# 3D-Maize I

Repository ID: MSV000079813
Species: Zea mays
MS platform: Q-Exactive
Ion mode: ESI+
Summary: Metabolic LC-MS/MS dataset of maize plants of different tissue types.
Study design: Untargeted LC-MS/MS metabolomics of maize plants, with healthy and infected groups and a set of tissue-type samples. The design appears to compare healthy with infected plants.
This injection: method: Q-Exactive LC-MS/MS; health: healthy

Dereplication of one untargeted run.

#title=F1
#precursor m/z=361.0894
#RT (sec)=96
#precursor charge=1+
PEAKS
85.030: I = 3
119.049: I = 6 (C8H7O+)
123.044: I = 7 (C7H7O2+)
145.051: I = 2
147.044: I = 65 (C9H7O2+)
148.049: I = 9
163.041: I = 3
165.057: I = 7
169.026: I = 50 (C9H6NaO2+)
170.029: I = 7
179.035: I = 2
187.039: I = 3 (C11H7O3+)
197.042: I = 17 (C7H10NaO5+)
215.052: I = 52 (C7H12NaO6+)
216.056: I = 6
343.079: I = 12 (C16H16NaO7+ (H2O lost))
344.088: I = 3
361.089: I = 100 (C16H18NaO8+ (precursor))
$$$$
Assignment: The ion is C16H18NaO8+. Likely class: Organooxygen compounds.

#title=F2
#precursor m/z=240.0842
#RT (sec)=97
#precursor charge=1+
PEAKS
86.061: I = 4
87.045: I = 60 (C4H7O2+)
98.977: I = 5
116.987: I = 4
137.049: I = 7
150.056: I = 3
158.083: I = 22
158.999: I = 8
163.041: I = 7
172.097: I = 100 (C8H14NO3+ (CHNaO2 lost))
173.100: I = 10
177.010: I = 6
178.050: I = 16
179.059: I = 5
181.039: I = 8
196.060: I = 23
209.035: I = 7
224.055: I = 39
240.084: I = 6 (C9H15NNaO5+ (precursor))
$$$$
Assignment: C9H15NNaO5+; most likely C9H15NO5 as [M+Na]+. No structure assigned. Likely class: Carboxylic acids and derivatives. Another ion of the same compound would help confirm this.

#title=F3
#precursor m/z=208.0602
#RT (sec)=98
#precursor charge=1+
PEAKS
91.056: I = 10
116.986: I = 7
119.049: I = 25 (C8H7O+ (C2H3NO3 lost))
131.086: I = 10
137.047: I = 22 (C7H7NO2+•)
143.001: I = 21
147.044: I = 100 (C9H7O2+ (CH3NO2 lost))
148.048: I = 7
149.062: I = 13
149.096: I = 8
150.057: I = 8
161.012: I = 24
163.026: I = 13 (C8H5NO3+•)
165.042: I = 14 (C8H7NO3+•)
178.050: I = 51 (C9H8NO3+ (CH2O lost))
180.065: I = 70 (C9H10NO3+ (CO lost))
181.069: I = 10
183.053: I = 9
185.015: I = 18
193.037: I = 27 (C9H7NO4+•)
203.023: I = 11
208.064: I = 35
$$$$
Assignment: The ion is C10H10NO4+.
